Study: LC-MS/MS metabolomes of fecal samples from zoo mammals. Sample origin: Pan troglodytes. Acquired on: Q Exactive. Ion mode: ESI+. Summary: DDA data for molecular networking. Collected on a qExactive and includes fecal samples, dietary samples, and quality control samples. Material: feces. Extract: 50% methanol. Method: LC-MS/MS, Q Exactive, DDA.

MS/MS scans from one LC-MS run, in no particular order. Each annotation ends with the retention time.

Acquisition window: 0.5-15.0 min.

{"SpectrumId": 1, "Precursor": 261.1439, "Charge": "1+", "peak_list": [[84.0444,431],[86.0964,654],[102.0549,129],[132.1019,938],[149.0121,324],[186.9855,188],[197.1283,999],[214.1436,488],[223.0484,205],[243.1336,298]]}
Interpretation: C11H21N2O5+; most likely C11H20N2O5 as [M+H]+. No structure assigned. Likely class: Carboxylic acids and derivatives. RT 2.5 min.
Structure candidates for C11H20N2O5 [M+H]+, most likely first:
- 50% Glu-Leu, CC(C)CC(NC(=O)C(N)CCC(=O)O)C(=O)O
- 4% glutamylisoleucine, CCC(C)C(NC(=O)C(N)CCC(=O)O)C(=O)O
- 46% other
Annotated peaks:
- 84.0444 C4H6NO+ loss of C7H15NO4
- 86.0964 C5H12N+ loss of C6H9NO5
- 102.0549 C4H8NO2+ loss of C7H13NO3
- 132.1019 C6H14NO2+ loss of C5H7NO3
- 197.1283 C10H17N2O2+ loss of CH2O2 + H2O
- 243.1336 C11H19N2O4+ loss of H2O

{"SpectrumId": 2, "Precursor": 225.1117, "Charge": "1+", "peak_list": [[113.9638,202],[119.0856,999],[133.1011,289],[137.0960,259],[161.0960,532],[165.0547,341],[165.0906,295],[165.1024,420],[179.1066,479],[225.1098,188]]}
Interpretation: Composition C12H17O4+; not identified further. RT 3.4 min.
Annotated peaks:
- 119.0856 C9H11+ loss of C3H6O4
- 133.1011 C10H13+ loss of C2H4O4
- 137.0960 C9H13O+ loss of C3H4O3
- 161.0960 C11H13O+ loss of CH2O2 + H2O
- 165.0547 C9H9O3+ loss of C3H8O
- 165.0906 C10H13O2+ loss of C2H4O2
- 179.1066 C11H15O2+ loss of CH2O2
- 225.1098 precursor

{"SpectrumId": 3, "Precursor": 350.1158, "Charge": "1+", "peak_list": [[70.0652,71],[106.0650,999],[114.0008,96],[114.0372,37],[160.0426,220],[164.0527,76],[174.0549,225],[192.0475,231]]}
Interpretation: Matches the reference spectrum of Ampicillin. Formula C16H19N3O4S, ion [M+H]+, structure CC1(C)SC2C(N=C(O)C(N)c3ccccc3)C(=O)N2C1C(=O)O. RT 2.9 min.
Annotated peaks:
- 70.0652 C4H8N+
- 106.0650 C7H8N+ from *C(N)c1ccccc1
- 114.0008 C4H4NOS+
- 114.0372 C5H8NS+
- 160.0426 C6H10NO2S+ loss of C10H10N2O2
- 164.0527 C9H10NS+ loss of C7H10N2O4
- 174.0549 C10H8NO2+ loss of C6H12N2O2S
- 192.0475 C10H10NOS+ loss of C6H10N2O3

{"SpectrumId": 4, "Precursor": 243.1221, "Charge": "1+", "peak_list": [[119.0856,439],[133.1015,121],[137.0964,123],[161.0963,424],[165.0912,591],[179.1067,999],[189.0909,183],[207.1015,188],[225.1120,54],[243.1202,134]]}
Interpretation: C12H19O5+; most likely C12H18O5 as [M+H]+. No structure assigned. RT 3.4 min.
Annotated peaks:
- 119.0856 C9H11+ loss of C3H8O5
- 133.1015 C10H13+ loss of C2H6O5
- 137.0964 C9H13O+ loss of C3H6O4
- 161.0963 C11H13O+ loss of CH6O4
- 165.0912 C10H13O2+ loss of C2H6O3
- 179.1067 C11H15O2+ loss of CH2O2 + H2O
- 189.0909 C12H13O2+ loss of 3 H2O
- 207.1015 C12H15O3+ loss of 2 H2O
- 225.1120 C12H17O4+ loss of H2O
- 243.1202 precursor

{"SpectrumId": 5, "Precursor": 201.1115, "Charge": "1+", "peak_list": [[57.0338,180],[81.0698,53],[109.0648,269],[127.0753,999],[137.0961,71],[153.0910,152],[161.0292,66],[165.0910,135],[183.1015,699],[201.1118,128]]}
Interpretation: Composition C10H17O4+; not identified further. RT 3.2 min.
Annotated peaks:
- 57.0338 C3H5O+ loss of C7H12O3
- 81.0698 C6H9+ loss of C4H8O4
- 109.0648 C7H9O+ loss of C3H8O3
- 127.0753 C7H11O2+ loss of C3H6O2
- 137.0961 C9H13O+ loss of CH2O2 + H2O
- 153.0910 C9H13O2+ loss of CH4O2
- 165.0910 C10H13O2+ loss of 2 H2O
- 183.1015 C10H15O3+ loss of H2O
- 201.1118 precursor

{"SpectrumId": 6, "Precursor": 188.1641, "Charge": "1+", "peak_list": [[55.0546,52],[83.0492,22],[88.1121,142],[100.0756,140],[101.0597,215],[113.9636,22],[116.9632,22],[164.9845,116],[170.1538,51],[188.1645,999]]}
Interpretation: C10H22NO2+; most likely C10H21NO2 as [M+H]+. No structure assigned. RT 2.9 min.
Structure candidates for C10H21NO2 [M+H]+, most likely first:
- 8% 5-(pentylamino)pentanoic acid, CCCCCNCCCCC(=O)O
- 5% 5-(3-methylbutylamino)pentanoic acid, CC(C)CCNCCCCC(=O)O
- 87% other
Annotated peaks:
- 55.0546 C4H7+ loss of C6H15NO2
- 83.0492 C5H7O+ loss of C5H15NO
- 88.1121 C5H14N+ loss of C5H8O2
- 100.0756 C5H10NO+ loss of C5H12O
- 101.0597 C5H9O2+ loss of C5H13N
- 170.1538 C10H20NO+ loss of H2O
- 188.1645 precursor

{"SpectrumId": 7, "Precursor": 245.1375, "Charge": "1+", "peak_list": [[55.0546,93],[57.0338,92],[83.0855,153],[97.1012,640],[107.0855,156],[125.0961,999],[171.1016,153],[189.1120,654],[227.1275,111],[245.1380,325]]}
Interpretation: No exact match. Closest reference: Diethyl 2-methyl-3-oxosuccinate, CCOC(=O)C(=O)C(C)C(=O)OCC ([M+H]+ 203.0914), shifted by +42.0470 (+C3H6). Ion C12H21O5+, neutral C12H20O5. Treat the relationship as a lead only. RT 3.7 min.
Annotated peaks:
- 55.0546 C4H7+ loss of C8H14O5
- 57.0338 C3H5O+ loss of C9H16O4
- 83.0855 C6H11+ loss of C6H10O5
- 97.1012 C7H13+ loss of C5H8O5
- 107.0855 C8H11+ loss of C4H10O5
- 125.0961 C8H13O+ loss of C4H8O4
- 171.1016 C9H15O3+ loss of C3H6O2
- 189.1120 C9H17O4+ loss of C3H4O
- 245.1380 precursor

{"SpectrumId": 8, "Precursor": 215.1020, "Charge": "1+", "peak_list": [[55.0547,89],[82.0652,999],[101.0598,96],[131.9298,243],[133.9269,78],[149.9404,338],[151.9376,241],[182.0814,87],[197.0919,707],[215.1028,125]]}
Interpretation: Composition C9H15N2O4+; not identified further. RT 2.8 min.
Annotated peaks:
- 55.0547 C4H7+ loss of C5H8N2O4
- 82.0652 C5H8N+ loss of C4H7NO4
- 101.0598 C5H9O2+ loss of C4H6N2O2
- 197.0919 C9H13N2O3+ loss of H2O
- 215.1028 precursor

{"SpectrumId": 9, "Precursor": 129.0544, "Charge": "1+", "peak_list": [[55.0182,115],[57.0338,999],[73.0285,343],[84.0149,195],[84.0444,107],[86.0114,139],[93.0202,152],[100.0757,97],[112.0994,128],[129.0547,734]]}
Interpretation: Composition C6H9O3+; not identified further. RT 2.2 min.
Annotated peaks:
- 55.0182 C3H3O+ loss of C3H6O2
- 57.0338 C3H5O+ loss of C3H4O2
- 73.0285 C3H5O2+ loss of C3H4O
- 129.0547 precursor

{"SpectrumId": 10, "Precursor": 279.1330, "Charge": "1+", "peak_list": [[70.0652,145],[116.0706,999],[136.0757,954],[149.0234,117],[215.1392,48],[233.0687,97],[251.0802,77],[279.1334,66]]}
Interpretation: C14H18N2O4, seen as [M+H]+. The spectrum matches tyrosyl-proline, NC(Cc1ccc(O)cc1)C(=O)N1CCCC1C(=O)O (MSI level 2). RT 2.4 min.
Annotated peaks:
- 70.0652 C4H8N+ pyrrolinium (proline/pyrrolidine immonium)
- 116.0706 C5H10NO2+ from *N1CCCC1C(=O)O
- 136.0757 C8H10NO+ tyrosine immonium
- 149.0234 C8H5O3+ loss of C6H14N2O
- 279.1334 precursor

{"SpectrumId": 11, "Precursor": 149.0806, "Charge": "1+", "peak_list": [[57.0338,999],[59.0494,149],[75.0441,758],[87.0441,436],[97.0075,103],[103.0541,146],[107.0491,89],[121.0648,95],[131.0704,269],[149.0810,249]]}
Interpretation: Composition C6H13O4+; not identified further. RT 2.3 min.
Annotated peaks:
- 57.0338 C3H5O+ loss of C3H8O3
- 59.0494 C3H7O+ loss of C3H6O3
- 75.0441 C3H7O2+ loss of C3H6O2
- 87.0441 C4H7O2+ loss of C2H6O2
- 131.0704 C6H11O3+ loss of H2O
- 149.0810 precursor

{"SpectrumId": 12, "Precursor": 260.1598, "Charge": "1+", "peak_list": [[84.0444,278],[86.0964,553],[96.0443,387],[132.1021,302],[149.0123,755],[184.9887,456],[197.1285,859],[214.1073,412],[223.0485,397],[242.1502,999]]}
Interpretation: C11H22N3O4+; most likely C11H21N3O4 as [M+H]+. No structure assigned. RT 2.3 min.
Annotated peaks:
- 84.0444 C4H6NO+ loss of C7H16N2O3
- 86.0964 C5H12N+ loss of C6H10N2O4
- 96.0443 C5H6NO+ loss of C6H16N2O3
- 132.1021 C6H14NO2+ loss of C5H8N2O2
- 197.1285 C10H17N2O2+ loss of CH5NO2
- 214.1073 C10H16NO4+ loss of CH6N2
- 242.1502 C11H20N3O3+ loss of H2O

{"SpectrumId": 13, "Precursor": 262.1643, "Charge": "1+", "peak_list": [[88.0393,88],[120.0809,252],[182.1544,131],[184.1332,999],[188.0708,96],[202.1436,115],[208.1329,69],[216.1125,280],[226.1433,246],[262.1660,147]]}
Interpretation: C12H24NO5+; most likely C12H23NO5 as [M+H]+. No structure assigned. RT 2.9 min.
Annotated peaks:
- 88.0393 C3H6NO2+ loss of C9H18O3
- 120.0809 C8H10N+ loss of C4H14O5
- 182.1544 C11H20NO+ loss of CH4O4
- 184.1332 C10H18NO2+ loss of C2H6O3
- 202.1436 C10H20NO3+ loss of C2H4O2
- 208.1329 C12H18NO2+ loss of 3 H2O
- 226.1433 C12H20NO3+ loss of 2 H2O
- 262.1660 precursor

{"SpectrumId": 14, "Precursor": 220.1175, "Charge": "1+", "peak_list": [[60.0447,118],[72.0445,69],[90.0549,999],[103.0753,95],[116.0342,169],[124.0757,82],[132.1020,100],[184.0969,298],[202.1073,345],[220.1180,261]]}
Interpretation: [M+H]+ of pantothenic acid (C9H17NO5); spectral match. CC(C)(CO)C(O)C(=O)NCCC(=O)O. RT 2.4 min.
Annotated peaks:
- 72.0445 C3H6NO+ loss of C6H12O4
- 90.0549 C3H8NO2+ loss of C6H10O3
- 103.0753 C5H11O2+ from *C(O)C(C)(C)CO
- 116.0342 C4H6NO3+ from *C(=O)NCCC(=O)O
- 124.0757 C7H10NO+ loss of C2H8O4
- 184.0969 C9H14NO3+ loss of 2 H2O
- 202.1073 C9H16NO4+ loss of H2O
- 220.1180 precursor

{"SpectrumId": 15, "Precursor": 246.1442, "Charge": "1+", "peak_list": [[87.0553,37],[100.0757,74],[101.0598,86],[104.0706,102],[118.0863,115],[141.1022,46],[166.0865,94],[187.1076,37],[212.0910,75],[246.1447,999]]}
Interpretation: C10H20N3O4+; most likely C10H19N3O4 as [M+H]+. No structure assigned. Likely class: Carboxylic acids and derivatives. RT 2.3 min.
Structure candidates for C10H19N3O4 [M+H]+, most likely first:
- 6% Asparaginyl-Isoleucine, CCC(C)C(NC(=O)C(N)CC(N)=O)C(=O)O
- 5% Asn-Leu, CC(C)CC(NC(=O)C(N)CC(N)=O)C(=O)O
- 89% other
Annotated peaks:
- 87.0553 C3H7N2O+ loss of C7H13NO3
- 100.0757 C5H10NO+ loss of C5H10N2O3
- 101.0598 C5H9O2+ loss of C5H11N3O2
- 104.0706 C4H10NO2+ loss of C6H10N2O2
- 118.0863 C5H12NO2+ loss of C5H8N2O2
- 141.1022 C7H13N2O+ loss of C3H7NO3
- 166.0865 C9H12NO2+ loss of CH8N2O2
- 187.1076 C8H15N2O3+ loss of C2H5NO
- 246.1447 precursor

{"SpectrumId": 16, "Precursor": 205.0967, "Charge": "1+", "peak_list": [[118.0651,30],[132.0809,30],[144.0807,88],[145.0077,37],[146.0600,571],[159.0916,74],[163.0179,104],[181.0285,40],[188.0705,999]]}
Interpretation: Neutral formula C11H12N2O2 ([M+H]+); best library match Tryptophan, SMILES NC(Cc1c[nH]c2ccccc12)C(=O)O. The isomer O=C(O)CNCc1c[nH]c2ccccc12 fits about as well. RT 2.6 min.
Annotated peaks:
- 118.0651 C8H8N+ loss of C3H5NO2
- 132.0809 C9H10N+ loss of C2H3NO2
- 144.0807 C10H10N+ loss of CH3NO2
- 146.0600 C9H8NO+ loss of C2H5NO
- 159.0916 C10H11N2+ loss of CH2O2
- 188.0705 C11H10NO2+ loss of NH3

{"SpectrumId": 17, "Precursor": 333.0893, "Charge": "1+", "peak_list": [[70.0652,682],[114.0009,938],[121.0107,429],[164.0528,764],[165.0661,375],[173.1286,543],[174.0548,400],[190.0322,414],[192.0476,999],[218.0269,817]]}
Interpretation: C16H17N2O4S+; most likely C16H16N2O4S as [M+H]+. No structure assigned. RT 2.9 min.
Structure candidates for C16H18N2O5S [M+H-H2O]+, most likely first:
- 11% CC1(C)SC2C(NC(=O)C(O)c3ccccc3)C(=O)N2C1C(=O)O
- 89% other
Annotated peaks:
- 70.0652 C4H8N+
- 114.0009 C4H4NOS+
- 121.0107 C7H5S+
- 164.0528 C9H10NS+ loss of C7H7NO4
- 165.0661 C8H9N2O2+ loss of C8H8O2S
- 174.0548 C10H8NO2+ loss of C6H9NO2S
- 190.0322 C10H8NOS+ loss of C6H9NO3
- 192.0476 C10H10NOS+ loss of C6H7NO3
- 218.0269 C11H8NO2S+ loss of C5H9NO2

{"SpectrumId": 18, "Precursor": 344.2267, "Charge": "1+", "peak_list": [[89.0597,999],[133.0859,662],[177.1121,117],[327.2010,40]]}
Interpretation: C14H30O8, seen as [M+NH4]+; assigned to heptaethylene glycol, OCCOCCOCCOCCOCCOCCOCCO. Likely class: Organooxygen compounds. RT 2.9 min.
Structure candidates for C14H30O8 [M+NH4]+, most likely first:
- 96% heptaethylene glycol, OCCOCCOCCOCCOCCOCCOCCO
- 4% other
Annotated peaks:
- 89.0597 C4H9O2+ from *CCOCCO
- 133.0859 C6H13O3+ from *CCOCCOCCO
- 177.1121 C8H17O4+ from *CCOCCOCCOCCO

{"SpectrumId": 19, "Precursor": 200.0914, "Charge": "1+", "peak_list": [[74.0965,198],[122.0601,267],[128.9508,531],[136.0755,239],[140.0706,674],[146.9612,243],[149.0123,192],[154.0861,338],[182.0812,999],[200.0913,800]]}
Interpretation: Composition C9H14NO4+; not identified further. RT 2.3 min.
Annotated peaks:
- 122.0601 C7H8NO+ loss of C2H6O3
- 136.0755 C8H10NO+ loss of CH2O2 + H2O
- 140.0706 C7H10NO2+ loss of C2H4O2
- 154.0861 C8H12NO2+ loss of CH2O2
- 182.0812 C9H12NO3+ loss of H2O
- 200.0913 precursor

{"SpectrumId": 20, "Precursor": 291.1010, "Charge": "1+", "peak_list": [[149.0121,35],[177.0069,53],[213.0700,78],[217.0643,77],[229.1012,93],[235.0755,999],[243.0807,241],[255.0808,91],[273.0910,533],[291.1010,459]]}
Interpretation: Formula only (level 4): ion C19H15O3+; adduct uncertain. RT 3.5 min.
Annotated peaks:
- 213.0700 C17H9+ loss of C2H6O3
- 217.0643 C16H9O+ loss of C3H6O2
- 229.1012 C18H13+ loss of CH2O3
- 235.0755 C16H11O2+ loss of C3H4O
- 243.0807 C18H11O+ loss of CH4O2
- 255.0808 C19H11O+ loss of 2 H2O
- 273.0910 C19H13O2+ loss of H2O
- 291.1010 precursor

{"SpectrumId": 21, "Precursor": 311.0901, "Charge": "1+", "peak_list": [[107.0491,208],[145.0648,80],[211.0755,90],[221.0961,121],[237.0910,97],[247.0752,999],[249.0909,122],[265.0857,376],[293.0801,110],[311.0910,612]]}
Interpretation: C18H15O5+; most likely C18H14O5 as [M+H]+. No structure assigned. RT 3.7 min.
Annotated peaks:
- 107.0491 C7H7O+
- 145.0648 C10H9O+ loss of C8H6O4
- 211.0755 C14H11O2+ loss of C4H4O3
- 221.0961 C16H13O+ loss of C2H2O4
- 237.0910 C16H13O2+ loss of C2H2O3
- 247.0752 C17H11O2+ loss of CH2O2 + H2O
- 249.0909 C17H13O2+ loss of CH2O3
- 265.0857 C17H13O3+ loss of CH2O2
- 293.0801 C18H13O4+ loss of H2O
- 311.0910 precursor

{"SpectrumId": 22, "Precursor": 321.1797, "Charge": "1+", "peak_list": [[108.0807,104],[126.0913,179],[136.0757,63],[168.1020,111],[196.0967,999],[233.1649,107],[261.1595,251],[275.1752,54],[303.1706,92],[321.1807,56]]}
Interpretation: Ion formula probably C17H25N2O4+. RT 3.6 min.
Annotated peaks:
- 108.0807 C7H10N+
- 126.0913 C7H12NO+ loss of C10H13NO3
- 136.0757 C8H10NO+ loss of C9H15NO3
- 168.1020 C9H14NO2+ loss of C8H11NO2
- 196.0967 C10H14NO3+ loss of C7H11NO
- 233.1649 C14H21N2O+ loss of C3H4O3
- 261.1595 C15H21N2O2+ loss of C2H4O2
- 275.1752 C16H23N2O2+ loss of CH2O2
- 303.1706 C17H23N2O3+ loss of H2O
- 321.1807 precursor

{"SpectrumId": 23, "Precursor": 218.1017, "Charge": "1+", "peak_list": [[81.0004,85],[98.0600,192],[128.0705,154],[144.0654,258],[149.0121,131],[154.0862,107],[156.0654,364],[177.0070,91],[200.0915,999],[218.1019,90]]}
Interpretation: Composition C9H16NO5+; not identified further. RT 1.9 min.
Annotated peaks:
- 98.0600 C5H8NO+ loss of C4H8O4
- 128.0705 C6H10NO2+ loss of C3H6O3
- 144.0654 C6H10NO3+ loss of C3H6O2
- 154.0862 C8H12NO2+ loss of CH2O2 + H2O
- 156.0654 C7H10NO3+ loss of C2H6O2
- 200.0915 C9H14NO4+ loss of H2O
- 218.1019 precursor

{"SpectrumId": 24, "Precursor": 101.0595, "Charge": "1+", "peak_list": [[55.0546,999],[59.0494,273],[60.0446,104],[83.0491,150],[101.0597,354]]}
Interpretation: C5H9O2+; most likely C5H8O2 as [M+H]+. No structure assigned. RT 2.1 min.
Structure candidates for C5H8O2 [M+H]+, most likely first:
- 41% 5-valerolactone, O=C1CCCCO1
- 9% pent-2-enoic acid, CCC=CC(=O)O
- 5% 4-ethyloxetan-2-one, CCC1CC(=O)O1
- 45% other
Annotated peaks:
- 55.0546 C4H7+ loss of CH2O2
- 59.0494 C3H7O+ loss of C2H2O
- 83.0491 C5H7O+ loss of H2O
- 101.0597 precursor

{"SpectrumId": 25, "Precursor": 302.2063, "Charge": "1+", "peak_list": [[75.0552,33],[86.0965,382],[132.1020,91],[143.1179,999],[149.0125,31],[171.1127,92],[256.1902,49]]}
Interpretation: C14H28N3O4+; most likely C14H27N3O4 as [M+H]+. No structure assigned. RT 3.3 min.
Structure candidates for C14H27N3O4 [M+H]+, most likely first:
- 17% Gly-Ile-Ile, CCC(C)C(NC(=O)C(NC(=O)CN)C(C)CC)C(=O)O
- 5% Gly-Leu-Ile, CCC(C)C(NC(=O)C(CC(C)C)NC(=O)CN)C(=O)O
- 4% Gly-Ile-Leu, CCC(C)C(NC(=O)CN)C(=O)NC(CC(C)C)C(=O)O
- 74% other
Annotated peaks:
- 86.0965 C5H12N+
- 132.1020 C6H14NO2+ loss of C8H14N2O2
- 143.1179 C7H15N2O+ loss of C7H13NO3
- 171.1127 C8H15N2O2+ loss of C6H13NO2

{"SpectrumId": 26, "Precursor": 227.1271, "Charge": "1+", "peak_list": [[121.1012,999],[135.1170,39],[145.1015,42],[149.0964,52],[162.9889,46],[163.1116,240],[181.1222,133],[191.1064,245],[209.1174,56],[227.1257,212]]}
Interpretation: Composition C12H19O4+; not identified further. RT 3.3 min.
Structure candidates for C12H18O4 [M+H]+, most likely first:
- 14% 12-hydroxyjasmonic acid, O=C(O)CC1CCC(=O)C1CC=CCCO
- 14% 5-[4-(5-oxooxolan-2-yl)butyl]oxolan-2-one, O=C1CCC(CCCCC2CCC(=O)O2)O1
- 72% other
Annotated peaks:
- 121.1012 C9H13+ loss of C3H6O4
- 145.1015 C11H13+ loss of CH6O4
- 149.0964 C10H13O+ loss of C2H6O3
- 163.1116 C11H15O+ loss of CH2O2 + H2O
- 181.1222 C11H17O2+ loss of CH2O2
- 191.1064 C12H15O2+ loss of 2 H2O
- 209.1174 C12H17O3+ loss of H2O
- 227.1257 precursor

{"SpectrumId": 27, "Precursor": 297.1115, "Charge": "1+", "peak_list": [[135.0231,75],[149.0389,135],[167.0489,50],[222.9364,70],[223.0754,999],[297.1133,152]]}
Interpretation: The ion is best explained as C18H17O4+. RT 1.7 min.
Annotated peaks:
- 167.0489 C12H7O+ loss of C6H10O3
- 223.0754 C15H11O2+ loss of C3H6O2
- 297.1133 precursor
